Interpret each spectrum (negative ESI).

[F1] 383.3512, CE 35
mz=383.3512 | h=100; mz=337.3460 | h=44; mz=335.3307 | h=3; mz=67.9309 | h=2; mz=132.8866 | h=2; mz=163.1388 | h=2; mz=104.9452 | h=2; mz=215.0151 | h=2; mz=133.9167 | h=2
The ion is C24H47O3-. Retention 4.6 min.
Fragment ions: 383.3512 C24H47O3- (precursor); 337.3460 C23H45O- loss of CH2O2; 335.3307 C23H43O- loss of CH4O2

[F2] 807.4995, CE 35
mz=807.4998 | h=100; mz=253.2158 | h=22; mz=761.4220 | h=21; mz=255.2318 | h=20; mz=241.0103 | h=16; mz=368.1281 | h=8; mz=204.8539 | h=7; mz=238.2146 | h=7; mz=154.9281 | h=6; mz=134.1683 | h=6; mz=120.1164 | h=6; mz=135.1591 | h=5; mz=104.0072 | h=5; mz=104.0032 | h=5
Level 3: PI 16:0_16:1 | C41H77O13P | [M-H]-. Chain lengths come from the fragments; sn-positions and double-bond positions are open. Retention 4.7 min.
Fragment ions: 807.4998 C41H76O13P- (precursor); 255.2318 C16H31O2-; 253.2158 C16H29O2-; 241.0103 C6H10O8P-

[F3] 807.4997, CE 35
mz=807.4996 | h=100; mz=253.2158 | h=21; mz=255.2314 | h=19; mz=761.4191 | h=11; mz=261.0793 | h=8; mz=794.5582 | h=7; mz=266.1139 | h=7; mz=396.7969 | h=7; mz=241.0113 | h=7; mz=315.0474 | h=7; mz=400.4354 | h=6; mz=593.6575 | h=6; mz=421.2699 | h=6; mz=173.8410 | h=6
PI 16:0_16:1, C41H77O13P, [M-H]-; phosphatidylinositol by its class-specific fragments. Retention 4.8 min.
Fragment ions: 807.4996 C41H76O13P- (precursor); 261.0793 C7H17O10-; 255.2314 C16H31O2-; 253.2158 C16H29O2-

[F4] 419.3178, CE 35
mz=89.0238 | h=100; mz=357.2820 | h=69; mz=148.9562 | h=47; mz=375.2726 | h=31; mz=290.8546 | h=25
Unassigned. Retention 4.9 min.

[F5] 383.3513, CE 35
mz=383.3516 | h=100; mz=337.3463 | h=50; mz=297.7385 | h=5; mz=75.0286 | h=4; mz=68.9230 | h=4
The ion is C24H47O3-. Retention 5.1 min.
Fragment ions: 383.3516 C24H47O3- (precursor); 337.3463 C23H45O- loss of CH2O2

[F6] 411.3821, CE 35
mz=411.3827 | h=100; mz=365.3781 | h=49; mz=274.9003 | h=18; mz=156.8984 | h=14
The ion is C26H51O3-. Retention 5.1 min.
Fragment ions: 411.3827 C26H51O3- (precursor); 365.3781 C25H49O- loss of CH2O2

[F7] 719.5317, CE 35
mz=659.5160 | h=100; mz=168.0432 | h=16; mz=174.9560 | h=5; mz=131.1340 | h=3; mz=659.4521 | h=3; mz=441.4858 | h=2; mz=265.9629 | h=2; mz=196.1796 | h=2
Fragments are those of a sphingomyelin. Mass fits SM 32:1;O2, C37H75N2O6P, as [M+HCOO]-. Only the total of carbons and double bonds is known. Retention 5.2 min.
Fragment ions: 174.9560 C3N2O5P-

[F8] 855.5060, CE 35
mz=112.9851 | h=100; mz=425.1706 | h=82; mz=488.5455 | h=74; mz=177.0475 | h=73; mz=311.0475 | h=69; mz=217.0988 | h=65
Unknown. Retention 5.4 min.

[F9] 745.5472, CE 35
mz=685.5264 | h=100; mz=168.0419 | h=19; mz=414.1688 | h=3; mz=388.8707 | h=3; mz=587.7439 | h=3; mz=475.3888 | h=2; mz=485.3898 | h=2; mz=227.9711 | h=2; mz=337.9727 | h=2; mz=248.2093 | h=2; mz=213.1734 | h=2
Level 3: SM 34:2;O2 | C39H77N2O6P | [M+HCOO]-. Retention 5.4 min.
Fragment ions: 685.5264 C38H74N2O6P- loss of C2H4O2; 168.0419 C4H11NO4P-

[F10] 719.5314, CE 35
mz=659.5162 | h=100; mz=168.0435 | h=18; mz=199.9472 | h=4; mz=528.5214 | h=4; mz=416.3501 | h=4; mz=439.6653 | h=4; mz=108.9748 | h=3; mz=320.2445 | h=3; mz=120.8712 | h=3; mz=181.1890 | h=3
[M+HCOO]- of SM 32:1;O2, C37H75N2O6P (rule-based lipid annotation). Retention 5.4 min.

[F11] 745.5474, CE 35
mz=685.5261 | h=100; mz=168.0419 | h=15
Lipid SM 34:2;O2 (C39H77N2O6P, [M+HCOO]-); chains and positions are not fixed. Retention 5.5 min.
Fragment ions: 685.5261 C38H74N2O6P- loss of C2H4O2; 168.0419 C4H11NO4P-

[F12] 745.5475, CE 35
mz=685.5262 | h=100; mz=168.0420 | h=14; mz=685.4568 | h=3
Level 3: SM 34:2;O2 | C39H77N2O6P | [M+HCOO]-. Retention 5.5 min.
Fragment ions: 685.5262 C38H74N2O6P- loss of C2H4O2; 168.0420 C4H11NO4P-

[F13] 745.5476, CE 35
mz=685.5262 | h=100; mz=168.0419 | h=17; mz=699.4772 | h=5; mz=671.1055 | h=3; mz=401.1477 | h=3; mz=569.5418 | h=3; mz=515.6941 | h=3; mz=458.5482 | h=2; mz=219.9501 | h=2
sphingomyelin; SM 34:2;O2; C39H77N2O6P; [M+HCOO]-. Retention 5.6 min.
Fragment ions: 685.5262 C38H74N2O6P- loss of C2H4O2; 168.0419 C4H11NO4P-

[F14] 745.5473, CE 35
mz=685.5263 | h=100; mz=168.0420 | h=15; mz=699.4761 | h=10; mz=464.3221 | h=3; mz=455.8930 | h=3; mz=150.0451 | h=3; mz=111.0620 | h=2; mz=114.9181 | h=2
SM 34:2;O2, C39H77N2O6P, [M+HCOO]-; sphingomyelin by its class-specific fragments. Retention 5.6 min.
Fragment ions: 685.5263 C38H74N2O6P- loss of C2H4O2; 168.0420 C4H11NO4P-

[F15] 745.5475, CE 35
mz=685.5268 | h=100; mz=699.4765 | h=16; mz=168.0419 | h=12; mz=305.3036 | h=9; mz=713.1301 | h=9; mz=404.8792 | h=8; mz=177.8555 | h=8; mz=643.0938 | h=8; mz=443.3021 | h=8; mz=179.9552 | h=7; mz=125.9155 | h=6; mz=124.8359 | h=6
[M+HCOO]- of SM 34:2;O2, C39H77N2O6P (rule-based lipid annotation). Retention 5.7 min.
Fragment ions: 685.5268 C38H74N2O6P- loss of C2H4O2; 168.0419 C4H11NO4P-

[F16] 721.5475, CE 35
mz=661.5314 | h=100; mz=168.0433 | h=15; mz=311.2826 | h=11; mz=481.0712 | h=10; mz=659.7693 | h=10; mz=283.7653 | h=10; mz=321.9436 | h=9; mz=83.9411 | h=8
sphingomyelin; SM 32:0;O2; C37H77N2O6P; [M+HCOO]-. Retention 5.8 min.

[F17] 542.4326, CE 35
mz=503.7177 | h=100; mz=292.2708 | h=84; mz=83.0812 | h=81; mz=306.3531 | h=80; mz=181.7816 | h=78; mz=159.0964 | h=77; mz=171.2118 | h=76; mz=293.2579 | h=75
Unassigned. Retention 5.8 min.

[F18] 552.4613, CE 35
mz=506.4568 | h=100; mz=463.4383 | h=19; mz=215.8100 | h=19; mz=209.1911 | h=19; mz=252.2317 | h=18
The ion is C33H62NO5-. Retention 5.8 min.
Fragment ions: 506.4568 C32H60NO3- loss of CH2O2; 252.2317 C16H30NO-; 209.1911 C14H25O-

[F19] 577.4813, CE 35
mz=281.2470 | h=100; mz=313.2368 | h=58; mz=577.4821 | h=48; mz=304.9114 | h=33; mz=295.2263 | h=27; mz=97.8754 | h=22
The ion is C36H65O5-. Retention 6.0 min.
Fragment ions: 577.4821 C36H65O5- (precursor); 313.2368 C18H33O4-; 295.2263 C18H31O3-; 281.2470 C18H33O2-

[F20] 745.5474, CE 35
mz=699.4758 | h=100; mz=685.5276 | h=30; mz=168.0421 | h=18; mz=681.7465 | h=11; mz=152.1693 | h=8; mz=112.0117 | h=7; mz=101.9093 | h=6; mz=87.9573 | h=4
SM 34:2;O2, C39H77N2O6P, [M+HCOO]-; sphingomyelin by its class-specific fragments. Retention 6.0 min.
Fragment ions: 685.5276 C38H74N2O6P- loss of C2H4O2; 168.0421 C4H11NO4P-

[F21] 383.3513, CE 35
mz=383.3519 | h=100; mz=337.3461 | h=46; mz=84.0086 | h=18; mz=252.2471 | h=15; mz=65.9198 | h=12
The ion is C24H47O3-. Retention 6.0 min.
Fragment ions: 383.3519 C24H47O3- (precursor); 337.3461 C23H45O- loss of CH2O2

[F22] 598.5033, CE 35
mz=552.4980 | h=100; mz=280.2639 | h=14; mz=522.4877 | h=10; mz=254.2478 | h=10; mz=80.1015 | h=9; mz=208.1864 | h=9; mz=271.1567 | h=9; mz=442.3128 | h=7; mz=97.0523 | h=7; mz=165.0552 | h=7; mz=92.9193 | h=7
The ion is C35H68NO6-. Retention 6.1 min.
Fragment ions: 552.4980 C34H66NO4- loss of CH2O2; 522.4877 C33H64NO3- loss of C2H4O3; 442.3128 C24H44NO6-; 280.2639 C18H34NO-; 254.2478 C16H32NO-; 165.0552 C9H9O3-

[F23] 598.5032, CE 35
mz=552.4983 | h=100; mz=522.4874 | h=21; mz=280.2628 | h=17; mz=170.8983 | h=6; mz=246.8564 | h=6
The ion is C35H68NO6-. Retention 6.2 min.
Fragment ions: 552.4983 C34H66NO4- loss of CH2O2; 522.4874 C33H64NO3- loss of C2H4O3; 280.2628 C18H34NO-

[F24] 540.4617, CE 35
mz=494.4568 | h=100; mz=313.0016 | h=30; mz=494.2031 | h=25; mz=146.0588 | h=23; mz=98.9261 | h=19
The ion is C32H62NO5-. Retention 6.2 min.
Fragment ions: 494.4568 C31H60NO3- loss of CH2O2

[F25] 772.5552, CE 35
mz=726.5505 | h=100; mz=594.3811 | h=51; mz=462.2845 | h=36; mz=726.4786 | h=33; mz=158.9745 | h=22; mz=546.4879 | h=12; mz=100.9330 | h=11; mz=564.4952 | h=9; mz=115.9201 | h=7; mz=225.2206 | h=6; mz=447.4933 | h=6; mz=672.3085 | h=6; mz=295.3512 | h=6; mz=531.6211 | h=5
The ion is C42H78NO11-. Retention 6.3 min.
Fragment ions: 726.5505 C41H76NO9- loss of CH2O2; 594.3811 C29H56NO11-; 564.4952 C35H66NO4-; 546.4879 C35H64NO3-; 447.4933 C32H63-; 225.2206 C15H29O-

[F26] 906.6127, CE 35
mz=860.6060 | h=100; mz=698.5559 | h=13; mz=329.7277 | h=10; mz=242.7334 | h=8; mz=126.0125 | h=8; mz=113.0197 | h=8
The ion is C47H88NO15-. Retention 6.3 min.
Fragment ions: 860.6060 C46H86NO13- loss of CH2O2; 698.5559 C40H76NO8-

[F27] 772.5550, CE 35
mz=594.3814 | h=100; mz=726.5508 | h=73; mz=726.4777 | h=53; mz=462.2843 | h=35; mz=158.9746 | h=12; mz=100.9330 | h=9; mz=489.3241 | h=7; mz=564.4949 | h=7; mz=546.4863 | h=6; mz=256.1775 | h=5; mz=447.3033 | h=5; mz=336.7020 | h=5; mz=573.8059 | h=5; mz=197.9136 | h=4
The ion is C42H78NO11-. Class: Sphingolipids. Retention 6.4 min.
Fragment ions: 726.5508 C41H76NO9- loss of CH2O2; 594.3814 C29H56NO11-; 564.4949 C35H66NO4-; 546.4863 C35H64NO3-

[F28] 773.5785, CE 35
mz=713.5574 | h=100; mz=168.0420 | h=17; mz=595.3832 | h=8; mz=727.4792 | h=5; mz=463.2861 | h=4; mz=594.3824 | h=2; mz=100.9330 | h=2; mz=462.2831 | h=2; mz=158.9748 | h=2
Level 3: SM 36:2;O2 | C41H81N2O6P | [M+HCOO]-. Retention 6.6 min.
Fragment ions: 713.5574 C40H78N2O6P- loss of C2H4O2; 168.0420 C4H11NO4P-

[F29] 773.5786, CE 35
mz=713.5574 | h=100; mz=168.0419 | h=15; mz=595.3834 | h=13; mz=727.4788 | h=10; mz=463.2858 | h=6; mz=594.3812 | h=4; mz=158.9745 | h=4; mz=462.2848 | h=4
SM 36:2;O2, C41H81N2O6P, [M+HCOO]-; sphingomyelin by its class-specific fragments. Only the total of carbons and double bonds is known. Retention 6.7 min.
Fragment ions: 713.5574 C40H78N2O6P- loss of C2H4O2; 463.2858 C23H44O7P-; 168.0419 C4H11NO4P-

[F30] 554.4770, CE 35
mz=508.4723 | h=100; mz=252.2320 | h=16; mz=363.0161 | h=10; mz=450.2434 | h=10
The ion is C33H64NO5-. Class: Sphingolipids. Retention 6.7 min.
Fragment ions: 508.4723 C32H62NO3- loss of CH2O2; 252.2320 C16H30NO-

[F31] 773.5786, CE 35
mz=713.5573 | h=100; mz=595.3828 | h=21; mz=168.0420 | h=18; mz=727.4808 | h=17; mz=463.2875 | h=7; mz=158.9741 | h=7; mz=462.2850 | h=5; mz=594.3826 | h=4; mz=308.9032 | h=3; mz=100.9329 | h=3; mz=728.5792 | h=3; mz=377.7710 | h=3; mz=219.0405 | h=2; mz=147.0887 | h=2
[M+HCOO]- of SM 36:2;O2, C41H81N2O6P (rule-based lipid annotation). Retention 6.7 min.
Fragment ions: 713.5573 C40H78N2O6P- loss of C2H4O2; 168.0420 C4H11NO4P-

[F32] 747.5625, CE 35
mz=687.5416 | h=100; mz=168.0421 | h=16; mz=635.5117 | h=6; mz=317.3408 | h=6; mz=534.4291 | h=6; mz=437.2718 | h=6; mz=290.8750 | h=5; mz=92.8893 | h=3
Fragments are those of a sphingomyelin. Mass fits SM 34:1;O2, C39H79N2O6P, as [M+HCOO]-. Retention 6.7 min.
Fragment ions: 687.5416 C38H76N2O6P- loss of C2H4O2; 534.4291 C29H61NO5P-; 168.0421 C4H11NO4P-

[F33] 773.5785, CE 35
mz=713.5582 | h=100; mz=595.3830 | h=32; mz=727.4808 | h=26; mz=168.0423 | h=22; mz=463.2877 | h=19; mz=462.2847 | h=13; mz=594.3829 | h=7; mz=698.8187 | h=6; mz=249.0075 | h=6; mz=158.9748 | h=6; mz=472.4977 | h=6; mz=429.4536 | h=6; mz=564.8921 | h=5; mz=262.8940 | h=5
Level 3: SM 36:2;O2 | C41H81N2O6P | [M+HCOO]-. Retention 6.8 min.
Fragment ions: 713.5582 C40H78N2O6P- loss of C2H4O2; 168.0423 C4H11NO4P-

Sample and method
Source: Homo sapiens
Mass spectrometer: Obitrap ID-X Tribrid
Study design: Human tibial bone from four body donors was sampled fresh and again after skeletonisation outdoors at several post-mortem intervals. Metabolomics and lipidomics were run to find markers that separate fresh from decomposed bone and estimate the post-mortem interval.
Method: HILIC, negative ESI, metabolomics
Clinical group: deceased body donor
Time: 790 days post-mortem
Decomposition stage: Skeletonised
Material: tibial bone
Data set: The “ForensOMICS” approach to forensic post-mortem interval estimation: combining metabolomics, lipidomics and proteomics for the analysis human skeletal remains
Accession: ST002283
